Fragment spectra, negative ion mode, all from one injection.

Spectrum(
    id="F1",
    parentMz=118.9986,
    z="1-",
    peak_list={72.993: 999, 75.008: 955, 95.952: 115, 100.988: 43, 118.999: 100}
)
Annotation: The ion is C3H3O5-. Elutes at 1.2 min. Collision energy 40.
Annotated peaks: 72.993: C2HO3- (loss of CH2O2); 75.008: C2H3O3- (loss of CO2); 100.988: C3HO4- (loss of H2O); 118.999: C3H3O5- precursor

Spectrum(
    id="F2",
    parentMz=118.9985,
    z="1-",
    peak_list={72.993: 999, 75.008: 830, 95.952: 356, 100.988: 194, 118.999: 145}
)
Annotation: The ion is C3H3O5-. Elutes at 1.9 min. Collision energy 40.
Annotated peaks: 72.993: C2HO3- (loss of CH2O2); 75.008: C2H3O3- (loss of CO2); 100.988: C3HO4- (loss of H2O); 118.999: C3H3O5- precursor

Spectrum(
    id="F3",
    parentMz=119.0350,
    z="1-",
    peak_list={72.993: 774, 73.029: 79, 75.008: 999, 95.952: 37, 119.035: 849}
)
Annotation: The ion is C4H7O4-. Likely class: Organooxygen compounds. Elutes at 1.1 min. Collision energy 40.
Annotated peaks: 72.993: C2HO3- (loss of C2H6O); 73.029: C3H5O2- (loss of CH2O2); 75.008: C2H3O3- (loss of C2H4O); 119.035: C4H7O4- precursor

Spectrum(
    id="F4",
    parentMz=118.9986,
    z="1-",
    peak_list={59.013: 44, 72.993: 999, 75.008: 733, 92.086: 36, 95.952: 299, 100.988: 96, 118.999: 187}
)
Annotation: The ion is C3H3O5-. Elutes at 1.4 min. Collision energy 40.
Annotated peaks: 72.993: C2HO3- (loss of CH2O2); 75.008: C2H3O3- (loss of CO2); 100.988: C3HO4- (loss of H2O); 118.999: C3H3O5- precursor

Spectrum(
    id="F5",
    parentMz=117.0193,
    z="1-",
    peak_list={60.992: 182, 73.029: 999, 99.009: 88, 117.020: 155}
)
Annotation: The ion is C4H5O4-. Elutes at 2.0 min. Collision energy 40.
Annotated peaks: 60.992: CHO3- (loss of C3H4O); 73.029: C3H5O2- (loss of CO2); 99.009: C4H3O3- (loss of H2O); 117.020: C4H5O4- precursor

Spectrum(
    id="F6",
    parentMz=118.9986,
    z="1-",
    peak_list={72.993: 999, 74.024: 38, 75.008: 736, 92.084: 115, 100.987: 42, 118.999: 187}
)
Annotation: The ion is C3H3O5-. Elutes at 0.6 min. Collision energy 40.
Annotated peaks: 72.993: C2HO3- (loss of CH2O2); 75.008: C2H3O3- (loss of CO2); 100.987: C3HO4- (loss of H2O); 118.999: C3H3O5- precursor

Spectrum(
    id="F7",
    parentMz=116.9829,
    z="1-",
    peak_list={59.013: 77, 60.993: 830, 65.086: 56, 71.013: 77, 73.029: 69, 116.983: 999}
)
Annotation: C3HO5-; most likely C3H2O5 as [M-H]-. No structure assigned. Elutes at 0.8 min. Collision energy 40.
Annotated peaks: 60.993: CHO3- (loss of C2O2); 116.983: C3HO5- precursor
Chance of each structure for C3H2O5 [M-H]-: 15% O=C1OC(=O)C(O)O1 (in silico); 12% carboxy 2-oxoacetate, O=CC(=O)OC(=O)O; 73% other

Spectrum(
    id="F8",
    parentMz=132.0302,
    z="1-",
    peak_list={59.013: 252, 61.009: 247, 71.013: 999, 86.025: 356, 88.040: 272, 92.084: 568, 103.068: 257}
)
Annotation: The ion is C4H6NO4-. Elutes at 0.3 min. Collision energy 40.
Annotated peaks: 59.013: C2H3O2- (loss of C2H3NO2); 71.013: C3H3O2- (loss of CH3NO2); 86.025: C3H4NO2- (loss of CH2O2); 88.040: C3H6NO2- (loss of CO2)

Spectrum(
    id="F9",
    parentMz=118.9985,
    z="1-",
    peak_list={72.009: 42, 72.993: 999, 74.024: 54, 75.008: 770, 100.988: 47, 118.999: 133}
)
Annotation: The ion is C3H3O5-. Elutes at 0.2 min. Collision energy 40.
Annotated peaks: 72.993: C2HO3- (loss of CH2O2); 75.008: C2H3O3- (loss of CO2); 100.988: C3HO4- (loss of H2O); 118.999: C3H3O5- precursor

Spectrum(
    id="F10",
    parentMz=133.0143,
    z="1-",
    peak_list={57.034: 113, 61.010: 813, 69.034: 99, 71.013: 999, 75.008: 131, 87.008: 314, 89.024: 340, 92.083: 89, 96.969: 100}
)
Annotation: The ion is C4H5O5-. Elutes at 1.5 min. Collision energy 40.
Annotated peaks: 71.013: C3H3O2- (loss of CH2O3); 75.008: C2H3O3- (loss of C2H2O2); 87.008: C3H3O3- (loss of CH2O2); 89.024: C3H5O3- (loss of CO2)

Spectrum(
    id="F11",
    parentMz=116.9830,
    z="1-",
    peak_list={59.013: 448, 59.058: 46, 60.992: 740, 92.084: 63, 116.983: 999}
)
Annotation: The ion is C3HO5-. Elutes at 1.4 min. Collision energy 40.
Annotated peaks: 60.992: CHO3- (loss of C2O2); 116.983: C3HO5- precursor

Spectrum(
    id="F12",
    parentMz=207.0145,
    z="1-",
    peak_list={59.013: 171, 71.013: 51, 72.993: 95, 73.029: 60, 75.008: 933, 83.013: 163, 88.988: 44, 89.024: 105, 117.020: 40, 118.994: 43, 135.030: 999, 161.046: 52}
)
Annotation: C6H7O8-; most likely C6H8O8 as [M-H]-. No structure assigned. Elutes at 1.0 min. Collision energy 40.
Annotated peaks: 59.013: C2H3O2- (loss of C4H4O6); 71.013: C3H3O2- (loss of C3H4O6); 72.993: C2HO3- (loss of C4H6O5); 73.029: C3H5O2- (loss of C3H2O6); 75.008: C2H3O3- (loss of C4H4O5); 83.013: C4H3O2- (loss of C2H4O6); 88.988: C2HO4- (loss of C4H6O4); 89.024: C3H5O3- (loss of C3H2O5); 117.020: C4H5O4- (loss of C2H2O4); 135.030: C4H7O5- (loss of C2O3)
Chance of each structure for C6H8O8 [M-H]-: 37% 3,4-dihydroxy-2-oxalooxybutanoic acid, O=C(O)C(=O)OC(C(=O)O)C(O)CO; 7% 2,3-dihydroxy-4-oxalooxybutanoic acid, O=C(O)C(=O)OCC(O)C(O)C(=O)O (in silico); 3% 2,4-dihydroxy-3-oxalooxybutanoic acid, O=C(O)C(=O)OC(CO)C(O)C(=O)O (in silico); 53% other

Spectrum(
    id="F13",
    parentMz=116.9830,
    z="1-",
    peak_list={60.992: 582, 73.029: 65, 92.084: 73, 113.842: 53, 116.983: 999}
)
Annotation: C3HO5-; most likely C3H2O5 as [M-H]-. No structure assigned. Elutes at 1.6 min. Collision energy 40.
Annotated peaks: 60.992: CHO3- (loss of C2O2); 116.983: C3HO5- precursor
Chance of each structure for C3H2O5 [M-H]-: 12% O=C1OC(=O)C(O)O1 (in silico); 11% carboxy 2-oxoacetate, O=CC(=O)OC(=O)O; 77% other

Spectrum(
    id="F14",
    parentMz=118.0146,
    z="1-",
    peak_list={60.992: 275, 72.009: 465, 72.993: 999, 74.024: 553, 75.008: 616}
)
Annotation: The ion is C3H4NO4-. Elutes at 0.5 min. Collision energy 40.
Annotated peaks: 60.992: CHO3- (loss of C2H3NO); 72.009: C2H2NO2- (loss of CH2O2); 72.993: C2HO3- (loss of CH3NO); 74.024: C2H4NO2- (loss of CO2); 75.008: C2H3O3- (loss of HNCO)

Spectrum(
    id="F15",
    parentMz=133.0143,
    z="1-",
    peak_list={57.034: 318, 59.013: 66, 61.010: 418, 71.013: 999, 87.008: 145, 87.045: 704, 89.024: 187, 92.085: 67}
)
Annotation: The ion is C4H5O5-. Elutes at 1.3 min. Collision energy 40.
Annotated peaks: 59.013: C2H3O2- (loss of C2H2O3); 71.013: C3H3O2- (loss of CH2O3); 87.008: C3H3O3- (loss of CH2O2); 89.024: C3H5O3- (loss of CO2)

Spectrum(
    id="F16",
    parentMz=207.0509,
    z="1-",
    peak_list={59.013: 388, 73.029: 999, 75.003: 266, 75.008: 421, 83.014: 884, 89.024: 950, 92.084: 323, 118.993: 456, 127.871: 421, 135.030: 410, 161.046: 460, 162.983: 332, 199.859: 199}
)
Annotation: The ion is C7H11O7-. Elutes at 1.5 min. Collision energy 40.
Annotated peaks: 59.013: C2H3O2- (loss of C5H8O5); 73.029: C3H5O2- (loss of C4H6O5); 75.008: C2H3O3- (loss of C5H8O4); 83.014: C4H3O2- (loss of C3H8O5); 89.024: C3H5O3- (loss of C4H6O4); 135.030: C4H7O5- (loss of C3H4O2); 161.046: C6H9O5- (loss of CH2O2)

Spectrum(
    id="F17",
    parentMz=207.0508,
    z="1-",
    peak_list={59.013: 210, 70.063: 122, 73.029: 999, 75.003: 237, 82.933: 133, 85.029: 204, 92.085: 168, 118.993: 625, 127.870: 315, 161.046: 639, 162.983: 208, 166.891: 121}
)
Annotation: The ion is C7H11O7-. Elutes at 0.3 min. Collision energy 40.
Annotated peaks: 59.013: C2H3O2- (loss of C5H8O5); 73.029: C3H5O2- (loss of C4H6O5); 85.029: C4H5O2- (loss of C3H6O5); 161.046: C6H9O5- (loss of CH2O2)

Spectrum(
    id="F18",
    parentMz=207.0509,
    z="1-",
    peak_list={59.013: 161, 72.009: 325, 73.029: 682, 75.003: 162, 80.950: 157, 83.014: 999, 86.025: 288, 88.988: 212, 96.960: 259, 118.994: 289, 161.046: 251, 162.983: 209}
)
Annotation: The ion is C7H11O7-. Elutes at 1.8 min. Collision energy 40.
Annotated peaks: 59.013: C2H3O2- (loss of C5H8O5); 73.029: C3H5O2- (loss of C4H6O5); 83.014: C4H3O2- (loss of C3H8O5); 88.988: C2HO4- (loss of C5H10O3); 161.046: C6H9O5- (loss of CH2O2)

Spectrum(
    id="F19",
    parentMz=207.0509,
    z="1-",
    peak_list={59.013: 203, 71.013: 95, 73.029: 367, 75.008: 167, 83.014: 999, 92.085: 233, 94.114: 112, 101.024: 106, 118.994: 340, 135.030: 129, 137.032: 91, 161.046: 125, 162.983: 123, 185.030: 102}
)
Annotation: The ion is C7H11O7-. Elutes at 1.3 min. Collision energy 40.
Annotated peaks: 59.013: C2H3O2- (loss of C5H8O5); 71.013: C3H3O2- (loss of C4H8O5); 73.029: C3H5O2- (loss of C4H6O5); 75.008: C2H3O3- (loss of C5H8O4); 83.014: C4H3O2- (loss of C3H8O5); 101.024: C4H5O3- (loss of C3H6O4); 135.030: C4H7O5- (loss of C3H4O2); 161.046: C6H9O5- (loss of CH2O2)

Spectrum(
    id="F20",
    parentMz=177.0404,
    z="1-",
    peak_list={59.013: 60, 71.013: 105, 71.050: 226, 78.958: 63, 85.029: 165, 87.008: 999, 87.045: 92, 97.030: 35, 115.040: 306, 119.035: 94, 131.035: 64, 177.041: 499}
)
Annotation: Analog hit: Citramalic acid | CC(O)(CC(=O)O)C(=O)O | [M-H]- | delta +30.0106 | +CH2O. So [M-H]- of C6H10O6. The scaffold is a hypothesis. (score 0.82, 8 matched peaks). Elutes at 1.0 min. Collision energy 40.
Annotated peaks: 59.013: C2H3O2- (loss of C4H6O4); 71.013: C3H3O2- (loss of C3H6O4); 71.050: C4H7O- (loss of C2H2O5); 85.029: C4H5O2- (loss of C2H4O4); 87.008: C3H3O3- (loss of C3H6O3); 87.045: C4H7O2- (loss of C2H2O4); 115.040: C5H7O3- (loss of CH2O3); 177.041: C6H9O6- precursor

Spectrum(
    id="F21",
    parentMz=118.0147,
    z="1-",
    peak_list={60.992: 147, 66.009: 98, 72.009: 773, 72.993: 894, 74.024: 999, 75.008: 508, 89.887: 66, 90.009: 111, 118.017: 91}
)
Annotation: The ion is C3H4NO4-. Elutes at 0.1 min. Collision energy 40.
Annotated peaks: 60.992: CHO3- (loss of C2H3NO); 72.009: C2H2NO2- (loss of CH2O2); 72.993: C2HO3- (loss of CH3NO); 74.024: C2H4NO2- (loss of CO2); 75.008: C2H3O3- (loss of HNCO)

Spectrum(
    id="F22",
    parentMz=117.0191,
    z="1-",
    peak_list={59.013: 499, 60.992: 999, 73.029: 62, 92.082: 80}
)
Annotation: The ion is C4H5O4-. Elutes at 1.4 min. Collision energy 40.
Annotated peaks: 59.013: C2H3O2- (loss of C2H2O2); 60.992: CHO3- (loss of C3H4O); 73.029: C3H5O2- (loss of CO2)

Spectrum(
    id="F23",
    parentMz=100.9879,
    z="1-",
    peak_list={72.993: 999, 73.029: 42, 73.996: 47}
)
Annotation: C3HO4-; most likely C3H2O4 as [M-H]-. No structure assigned. Elutes at 1.8 min. Collision energy 40.
Annotated peaks: 72.993: C2HO3- (loss of CO)
Chance of each structure: 13% 4-hydroxyoxetane-2,3-dione, O=C1OC(O)C1=O as [M-H]-; 9% 2,3-Dioxopropanoic acid, O=CC(=O)C(=O)O as [M-H]-; 6% 2,5,6-trioxatricyclo[2.1.1.01,4]hexan-3-ol, OC1OC23OC12O3 as [M-H]-; 4% formyl 2-oxoacetate, O=COC(=O)C=O as [M-H]-; 3% Tartronic acid, O=C(O)C(O)C(=O)O as [M-H-H2O]-; 65% other

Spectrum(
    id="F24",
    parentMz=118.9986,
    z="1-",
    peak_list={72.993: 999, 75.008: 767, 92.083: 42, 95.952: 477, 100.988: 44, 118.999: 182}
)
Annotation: The ion is C3H3O5-. Elutes at 1.7 min. Collision energy 40.
Annotated peaks: 72.993: C2HO3- (loss of CH2O2); 75.008: C2H3O3- (loss of CO2); 100.988: C3HO4- (loss of H2O); 118.999: C3H3O5- precursor

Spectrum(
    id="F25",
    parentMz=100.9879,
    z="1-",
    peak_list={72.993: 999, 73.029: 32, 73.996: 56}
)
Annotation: C3HO4-; most likely C3H2O4 as [M-H]-. No structure assigned. Elutes at 1.7 min. Collision energy 40.
Annotated peaks: 72.993: C2HO3- (loss of CO)
Chance of each structure: 13% 4-hydroxyoxetane-2,3-dione, O=C1OC(O)C1=O as [M-H]-; 9% 2,3-Dioxopropanoic acid, O=CC(=O)C(=O)O as [M-H]-; 6% 2,5,6-trioxatricyclo[2.1.1.01,4]hexan-3-ol, OC1OC23OC12O3 as [M-H]-; 4% formyl 2-oxoacetate, O=COC(=O)C=O as [M-H]-; 3% Tartronic acid, O=C(O)C(O)C(=O)O as [M-H-H2O]-; 65% other

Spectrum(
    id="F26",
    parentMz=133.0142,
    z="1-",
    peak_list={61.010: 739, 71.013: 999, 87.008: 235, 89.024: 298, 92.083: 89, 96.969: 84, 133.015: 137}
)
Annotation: The ion is C4H5O5-. Elutes at 1.9 min. Collision energy 40.
Annotated peaks: 71.013: C3H3O2- (loss of CH2O3); 87.008: C3H3O3- (loss of CH2O2); 89.024: C3H5O3- (loss of CO2); 133.015: C4H5O5- precursor

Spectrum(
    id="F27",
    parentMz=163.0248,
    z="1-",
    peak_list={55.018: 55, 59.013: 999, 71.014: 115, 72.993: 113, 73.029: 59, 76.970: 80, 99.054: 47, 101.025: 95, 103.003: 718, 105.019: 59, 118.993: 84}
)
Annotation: The ion is C5H7O6-. Elutes at 0.8 min. Collision energy 40.
Annotated peaks: 55.018: C3H3O- (loss of C2H4O5); 59.013: C2H3O2- (loss of C3H4O4); 71.014: C3H3O2- (loss of C2H4O4); 72.993: C2HO3- (loss of C3H6O3); 73.029: C3H5O2- (loss of C2H2O4); 101.025: C4H5O3- (loss of CH2O3); 103.003: C3H3O4- (loss of C2H4O2); 105.019: C3H5O4- (loss of C2H2O2)

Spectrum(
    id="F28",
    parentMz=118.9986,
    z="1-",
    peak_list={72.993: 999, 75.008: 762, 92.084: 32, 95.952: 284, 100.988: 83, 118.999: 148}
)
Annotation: The ion is C3H3O5-. Elutes at 1.6 min. Collision energy 40.
Annotated peaks: 72.993: C2HO3- (loss of CH2O2); 75.008: C2H3O3- (loss of CO2); 100.988: C3HO4- (loss of H2O); 118.999: C3H3O5- precursor

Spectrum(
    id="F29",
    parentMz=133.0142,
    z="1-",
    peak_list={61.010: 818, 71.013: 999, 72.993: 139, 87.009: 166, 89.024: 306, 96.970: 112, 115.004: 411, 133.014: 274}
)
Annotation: The ion is C4H5O5-. Elutes at 1.1 min. Collision energy 40.
Annotated peaks: 71.013: C3H3O2- (loss of CH2O3); 72.993: C2HO3- (loss of C2H4O2); 87.009: C3H3O3- (loss of CH2O2); 89.024: C3H5O3- (loss of CO2); 115.004: C4H3O4- (loss of H2O); 133.014: C4H5O5- precursor

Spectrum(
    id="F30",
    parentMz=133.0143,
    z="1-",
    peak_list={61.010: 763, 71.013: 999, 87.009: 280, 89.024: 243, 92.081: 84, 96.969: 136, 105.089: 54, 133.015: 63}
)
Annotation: The ion is C4H5O5-. Elutes at 1.7 min. Collision energy 40.
Annotated peaks: 71.013: C3H3O2- (loss of CH2O3); 87.009: C3H3O3- (loss of CH2O2); 89.024: C3H5O3- (loss of CO2); 133.015: C4H5O5- precursor

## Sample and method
Sample origin: Canis lupus familiaris
Mass spectrometer: Thermo Q Exactive Orbitrap
Preparation in this study: Serum (100 µL) precipitated with 8:1:1 acetonitrile:methanol:acetone, dried, reconstituted in 0.1% formic acid; reversed-phase C18-PFP UHPLC, Q Exactive Orbitrap, positive and negative ESI separate injections.
Material: serum
Sample: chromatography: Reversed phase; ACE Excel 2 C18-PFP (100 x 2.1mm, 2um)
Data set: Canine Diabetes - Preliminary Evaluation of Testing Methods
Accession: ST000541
